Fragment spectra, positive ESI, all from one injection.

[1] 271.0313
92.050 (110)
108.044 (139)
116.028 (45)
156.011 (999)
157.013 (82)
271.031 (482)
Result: C9H10N4O2S2, seen as [M+H]+. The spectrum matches sulfamethizole, Cc1nnc(NS(=O)(=O)c2ccc(N)cc2)s1 (MSI level 2). Retention time: 2.2 min.
Peak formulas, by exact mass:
92.050 C6H6N+ from *c1ccc(N)cc1
108.044 C6H6NO+
116.028 C3H6N3S+
156.011 C6H6NO2S+ from *S(=O)(=O)c1ccc(N)cc1
271.031 C9H11N4O2S2+ (precursor)

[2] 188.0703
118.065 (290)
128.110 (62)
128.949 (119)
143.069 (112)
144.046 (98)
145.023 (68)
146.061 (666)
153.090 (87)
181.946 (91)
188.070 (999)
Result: Ion formula C11H10NO2+; adduct and structure open. Retention time: 0.9 min.
Peak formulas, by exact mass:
118.065 C8H8N+
146.061 C9H8NO+
188.070 C11H10NO2+ (precursor)

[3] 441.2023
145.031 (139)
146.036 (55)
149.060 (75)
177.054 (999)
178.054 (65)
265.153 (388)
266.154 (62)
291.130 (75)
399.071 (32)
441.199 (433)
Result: Formula C24H28N2O6, ion [M+H]+. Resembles Diferuloyl putrescine (N(CCCCNC(=O)C=Cc1ccc(O)c(OC)c1)C(=O)C=Cc1ccc(O)c(OC)c1) but not peak for peak; possibly an isomer. Retention time: 3.5 min.
Peak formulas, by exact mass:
149.060 C9H9O2+
177.054 C10H9O3+
441.199 C24H29N2O6+ (precursor)

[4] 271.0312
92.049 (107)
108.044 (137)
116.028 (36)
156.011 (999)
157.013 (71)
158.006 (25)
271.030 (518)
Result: sulfamethizole, C9H10N4O2S2, [M+H]+, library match (level 2). SMILES Cc1nnc(NS(=O)(=O)c2ccc(N)cc2)s1. Retention time: 2.2 min.
Peak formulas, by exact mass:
92.049 C6H6N+ from *c1ccc(N)cc1
108.044 C6H6NO+
116.028 C3H6N3S+
156.011 C6H6NO2S+ from *S(=O)(=O)c1ccc(N)cc1
271.030 C9H11N4O2S2+ (precursor)

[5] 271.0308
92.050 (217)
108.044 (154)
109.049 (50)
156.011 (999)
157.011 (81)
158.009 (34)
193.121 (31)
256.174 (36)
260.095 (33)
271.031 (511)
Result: Formula C9H10N4O2S2, ion [M+H]+. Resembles sulfamethizole (Cc1nnc(NS(=O)(=O)c2ccc(N)cc2)s1) but not peak for peak; possibly an isomer. Retention time: 2.1 min.
Peak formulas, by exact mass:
92.050 C6H6N+
108.044 C6H6NO+
156.011 C6H6NO2S+
158.009 C6H8NS2+
271.031 C9H11N4O2S2+ (precursor)

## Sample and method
Organism or sample type: Homo sapiens
Instrument: impact
Time: day 2
Extract: ethanol-water (9:1)
Material: feces
Method: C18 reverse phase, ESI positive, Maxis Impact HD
Clinical group: healthy
Title: Malawi Legume Study
MassIVE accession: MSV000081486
